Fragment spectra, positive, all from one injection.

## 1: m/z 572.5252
> 90.054 1
> 252.271 4
> 253.272 1
> 255.248 1
> 264.269 18 (C18H34N+)
> 265.254 4 (C18H33O+)
> 266.256 1
> 270.282 3
> 282.280 20 (C18H36NO+)
> 283.282 5
> 300.291 5 (C18H38NO2+)
> 301.295 3
> 314.268 1
> 318.297 3
> 518.492 2 (C34H64NO2+ (loss of 3 H2O))
> 536.508 8
> 537.504 4
> 554.516 41 (C34H68NO4+ (loss of H2O))
> 555.514 6
> 556.528 1
> 570.406 1
> 572.526 100 (C34H70NO5+ (precursor))
Assignment: C34H70NO5+; most likely C34H69NO5 as [M+H]+. No structure assigned. RT 12.6 min.

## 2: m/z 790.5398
> 124.998 4
> 135.119 2
> 164.005 3
> 166.058 3
> 184.074 100 (C5H15NO4P+)
> 185.077 15
> 186.079 3
> 339.295 3
> 603.532 3
> 645.487 5
> 646.481 3
> 649.519 37
> 650.521 16
> 651.525 5
> 653.552 3
> 786.507 8
> 786.599 16
> 787.516 9
> 787.603 23
> 788.516 7
> 788.602 6
> 790.537 22 (C45H77NO8P+ (precursor))
Assignment: Ion formula C45H77NO8P+; adduct and structure open. RT 12.8 min.

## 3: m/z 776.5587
> 79.053 4
> 117.088 3
> 125.000 6 (C2H6O4P+)
> 131.087 6
> 184.074 100 (C5H15NO4P+)
> 185.080 10
> 294.315 4
> 307.302 4 (C21H39O+)
> 385.274 31
> 386.277 10
> 392.293 11 (C20H43NO4P+)
> 508.293 7
> 635.548 6
> 636.547 3
> 639.574 7 (C43H75O3+ (loss of C2H4NO4P))
> 693.992 4
> 772.585 7
> 773.560 6
> 773.602 3
> 774.535 4
> 774.591 5
> 776.560 27 (C45H79NO7P+ (precursor))
Assignment: Ion formula C45H79NO7P+; adduct and structure open. RT 11.8 min.

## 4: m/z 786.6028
> 86.097 2
> 120.968 1
> 125.000 5 (C2H6O4P+)
> 146.984 2
> 184.021 1
> 184.074 100 (C5H15NO4P+)
> 185.077 6
> 186.076 1
> 601.507 1
> 603.534 4
> 604.541 1
> 605.565 1
> 723.485 1
> 745.486 2
> 782.584 1
> 783.572 3
> 784.496 1
> 784.585 19
> 786.603 20 (C44H85NO8P+ (precursor))
Assignment: Ion formula C44H85NO8P+; adduct and structure open. Likely class: Glycerophospholipids. RT 14.7 min.

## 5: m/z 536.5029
> 203.128 3
> 249.864 3
> 250.253 10 (C17H32N+)
> 262.254 100 (C18H32N+)
> 263.259 20
> 264.268 4 (C18H34N+)
> 280.265 11 (C18H34NO+)
> 281.269 3
> 281.306 3
> 282.282 19
> 284.294 4 (C18H38NO+)
> 299.305 6
> 318.789 5
> 500.482 9 (C34H62NO+ (loss of 2 H2O))
> 507.806 4
> 518.389 4
> 518.493 63 (C34H64NO2+ (loss of H2O))
> 519.501 21
> 519.573 3
> 533.367 4
> 534.564 5
> 534.599 3
Assignment: C34H66NO3+; most likely C34H65NO3 as [M+H]+. No structure assigned. RT 13.0 min.

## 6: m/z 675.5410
> 86.095 2
> 87.047 4
> 98.982 2
> 117.091 2
> 166.058 2
> 175.135 4
> 176.136 2
> 184.074 100 (C5H15NO4P+)
> 185.077 4
> 236.107 2
> 331.747 2
> 345.104 2
> 378.256 2
> 452.730 2
> 538.527 5
> 601.517 2
> 609.165 2
> 614.647 2
> 616.334 2
> 626.614 3
> 631.406 3
> 675.544 36 (C37H76N2O6P+ (precursor))
Assignment: Lipid: SM 32:1;O2 (C37H75N2O6P, [M+H]+). Only the total of carbons and double bonds is known. RT 11.3 min.

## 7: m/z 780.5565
> 85.102 2
> 125.000 3
> 146.982 5
> 184.074 100 (C5H15NO4P+)
> 185.078 3
> 522.357 1
> 575.507 1
> 597.484 4 (C32H70O7P+ (loss of C12H9NO))
> 598.487 1
> 599.505 1
> 637.557 10 (C43H73O3+ (loss of CH6NO5P))
> 638.560 3
> 639.562 1
> 721.490 2
> 722.477 1
> 723.479 2
> 777.545 4
> 778.041 5
> 778.574 10
> 780.555 24 (C44H79NO8P+ (precursor))
Assignment: C44H79NO8P+; most likely C44H78NO8P as [M+H]+. No structure assigned. RT 12.7 min.

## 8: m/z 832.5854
> 86.092 1
> 117.070 1
> 125.000 4
> 146.983 1
> 155.014 1
> 184.074 100 (C5H15NO4P+)
> 185.081 5 (C9H13O4+)
> 524.377 1
> 645.489 1
> 651.536 5
> 652.534 2
> 807.975 1
> 828.559 2
> 829.551 2
> 829.670 2
> 830.563 3
> 832.586 36 (C48H83NO8P+ (precursor))
Assignment: [M+H]+ of PC 40:7, C48H82NO8P (rule-based lipid annotation). Only the total of carbons and double bonds is known. RT 11.1 min.

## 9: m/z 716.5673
> 87.044 4
> 184.075 38
> 252.271 17
> 254.248 3
> 264.270 100 (C18H34N+)
> 265.272 22
> 282.281 11
> 385.278 3
> 506.492 9 (C33H64NO2+)
> 518.497 24
> 519.498 10
> 520.511 4
> 536.505 39 (C34H66NO3+ (loss of C6H12O6))
> 537.508 9
> 538.511 3
> 554.517 5
> 577.518 31
> 578.525 14
> 579.527 3
> 698.558 48
> 699.557 24
> 700.565 6
Assignment: Tentative: HexCer 34:1;O3 (C40H77NO9, [M+H]+). Sum composition; the individual chains are not resolved. RT 12.0 min.

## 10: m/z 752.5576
> 109.102 4
> 119.086 4
> 124.998 4
> 177.166 3
> 184.074 100 (C5H15NO4P+)
> 203.183 6
> 294.316 6 (C20H40N+)
> 307.303 3
> 361.275 42 (C23H37O3+)
> 362.277 14
> 388.263 3
> 392.299 12
> 393.295 6
> 466.325 3
> 484.286 5
> 607.540 4
> 611.543 11 (C41H71O3+ (loss of C2H8NO4P))
> 612.535 7 (C40H70NO3+ (loss of C3H9O4P))
> 748.516 3
> 749.527 11
> 750.013 4
> 752.561 49 (C43H79NO7P+ (precursor))
Assignment: Ion formula C43H79NO7P+; adduct and structure open. RT 12.7 min.

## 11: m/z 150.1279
> 81.070 1 (C6H9+ (loss of C4H7N))
> 82.065 1 (C5H8N+ (loss of C5H8))
> 91.040 1
> 91.055 7 (C7H7+ (loss of C3H9N))
> 110.071 1
> 133.077 1
> 135.105 5 (C9H13N+•)
> 150.128 100 (C10H16N+ (precursor))
Assignment: Ion formula C10H16N+; adduct and structure open. RT 14.6 min.

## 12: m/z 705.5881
> 86.099 2
> 125.001 7 (C2H6O4P+)
> 184.074 100 (C5H15NO4P+)
> 185.075 5
> 563.542 2
> 564.557 1
> 669.430 1
> 669.942 1
> 703.581 4
> 705.589 13 (C39H82N2O6P+ (precursor))
Assignment: SM 34:0;O2, C39H81N2O6P, [M+H]+; sphingomyelin by its class-specific fragments. Sum composition; the individual chains are not resolved. RT 11.4 min.

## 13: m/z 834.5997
> 124.999 2
> 146.982 1
> 184.074 100 (C5H15NO4P+)
> 185.073 5
> 186.072 1
> 649.519 3
> 651.537 4 (C43H71O4+ (loss of C5H14NO4P))
> 652.530 3
> 830.553 1
> 831.685 1
> 832.517 2
> 832.590 13
> 834.602 23 (C48H85NO8P+ (precursor))
Assignment: [M+H]+ of PC 40:6, C48H84NO8P (rule-based lipid annotation). Sum composition; the individual chains are not resolved. RT 11.3 min.

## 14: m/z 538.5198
> 252.269 10 (C17H34N+)
> 253.272 2
> 256.265 1
> 264.270 89 (C18H34N+)
> 265.273 16
> 266.280 1
> 282.280 13 (C18H36NO+)
> 283.284 3
> 490.501 2
> 502.501 8 (C34H64NO+ (loss of 2 H2O))
> 503.504 3
> 520.510 100 (C34H66NO2+ (loss of H2O))
> 521.513 29
> 522.518 5
> 536.573 1
> 538.526 1 (C34H68NO3+ (precursor))
Assignment: Head-group and chain ions give ceramide: Cer 18:1;O2/16:0, C34H67NO3, [M+H]+. RT 13.6 min.

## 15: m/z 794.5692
> 117.092 10
> 133.101 8 (C10H13+)
> 184.075 88 (C12H10NO+)
> 341.304 13 (C21H41O3+)
> 357.287 10
> 605.545 17
> 606.550 14
> 627.545 10
> 649.517 13
> 650.576 7
> 651.518 19
> 651.546 15 (C40H76O4P+ (loss of C5H5NO4))
> 653.497 7
> 653.552 100 (C43H73O4+ (loss of C2H8NO4P))
> 654.552 35
> 747.491 13
> 790.538 33
> 790.607 8
> 791.539 52
> 792.549 19
> 792.707 13
> 794.562 66 (C45H81NO8P+ (precursor))
Assignment: The ion is best explained as C45H81NO8P+. RT 12.1 min.

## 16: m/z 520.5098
> 87.048 2
> 97.103 2
> 135.125 2
> 252.268 6 (C17H34N+)
> 253.272 2
> 264.269 100 (C18H34N+)
> 265.270 22
> 266.271 4
> 270.326 2
> 282.280 23 (C18H36NO+)
> 283.284 4
> 298.285 2
> 449.958 2
> 468.289 2
> 490.500 3
> 494.983 2
> 502.495 6
> 503.512 3
> 517.247 2
> 517.324 2
> 518.340 3
> 520.511 71 (C34H66NO2+ (precursor))
Assignment: Ion formula C34H66NO2+; adduct and structure open. This ion alone may not settle the call. Co-elutes with scan 14, which gives this ion as a fragment: possibly formed in the source. RT 13.6 min.

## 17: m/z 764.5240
> 125.000 5 (C2H6O4P+)
> 184.074 100 (C5H15NO4P+)
> 185.077 13
> 186.079 3
> 339.289 1
> 623.505 4
> 624.505 2
> 627.529 1
> 760.581 20
> 761.587 29
> 762.593 7
> 764.525 2 (C43H75NO8P+ (precursor))
Assignment: Ion formula C43H75NO8P+; adduct and structure open. RT 12.5 min.

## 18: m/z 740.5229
> 81.070 2
> 87.044 2
> 133.102 2
> 137.133 2
> 185.130 2
> 200.114 2
> 203.181 4
> 269.227 2
> 313.274 17 (C19H37O3+)
> 330.276 4
> 361.274 2
> 367.285 3
> 599.397 4
> 599.504 100 (C39H67O4+ (loss of C2H8NO4P))
> 600.511 32 (C35H71NO4P+ (loss of C6H4O4))
> 601.513 10
> 603.536 12 (C39H71O4+ (loss of C2H4NO4P))
> 604.538 4
> 737.451 3
> 737.504 5
> 738.510 3
> 740.523 75 (C41H75NO8P+ (precursor))
Assignment: Level 3: PE 36:4 | C41H74NO8P | [M+H]+. Only the total of carbons and double bonds is known. RT 13.2 min.

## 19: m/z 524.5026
> 190.905 7
> 209.913 5
> 238.253 25 (C16H32N+)
> 250.214 5
> 250.253 100 (C17H32N+)
> 251.263 11
> 264.269 47 (C18H34N+)
> 265.275 17
> 268.263 15 (C17H34NO+)
> 270.275 4
> 282.281 11 (C18H36NO+)
> 292.837 5
> 302.298 5
> 330.078 6
> 488.484 20 (C33H62NO+ (loss of 2 H2O))
> 506.388 5
> 506.494 83 (C33H64NO2+ (loss of H2O))
> 507.497 17
> 508.490 6
> 521.810 5
> 522.564 44
> 522.593 33
Assignment: Level 3: Cer 33:1;O2 | C33H65NO3 | [M+H]+. RT 13.2 min.

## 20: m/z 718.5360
> 121.102 3
> 124.017 2
> 124.999 5 (C2H6O4P+)
> 184.074 100 (C5H15NO4P+)
> 185.074 4
> 252.260 4
> 264.270 18 (C18H34N+)
> 265.271 5
> 282.278 3
> 283.265 2
> 308.294 2
> 518.491 5
> 520.512 4
> 536.508 11
> 537.510 5
> 577.520 57 (C37H69O4+ (loss of C2H8NO4P))
> 578.521 29
> 579.527 5
> 698.555 21
> 699.560 10
> 715.412 3
> 718.542 30 (C39H77NO8P+ (precursor))
Assignment: Ion formula C39H77NO8P+; adduct and structure open. RT 12.1 min.

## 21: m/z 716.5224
> 90.980 3
> 119.080 3
> 184.071 3
> 184.887 6
> 216.926 4
> 239.238 7 (C16H31O+)
> 263.242 6
> 280.899 2
> 282.279 3
> 306.279 7 (C20H36NO+)
> 337.276 2
> 575.325 2
> 575.443 7 (C32H64O6P+ (loss of C7H11NO2))
> 575.505 100 (C37H67O4+ (loss of C2H8NO4P))
> 576.418 3
> 576.505 34
> 577.508 4
> 577.549 3
> 578.526 3
> 588.526 3
> 618.357 2
> 716.521 29 (C39H75NO8P+ (precursor))
Assignment: Level 3: PE 34:2 | C39H74NO8P | [M+H]+. Sum composition; the individual chains are not resolved. RT 14.5 min.

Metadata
Source: Mus musculus
Acquired on: Bruker impact HD (Q-TOF)
Material: maternal small intestine
Time: embryonic day 17.5
Title: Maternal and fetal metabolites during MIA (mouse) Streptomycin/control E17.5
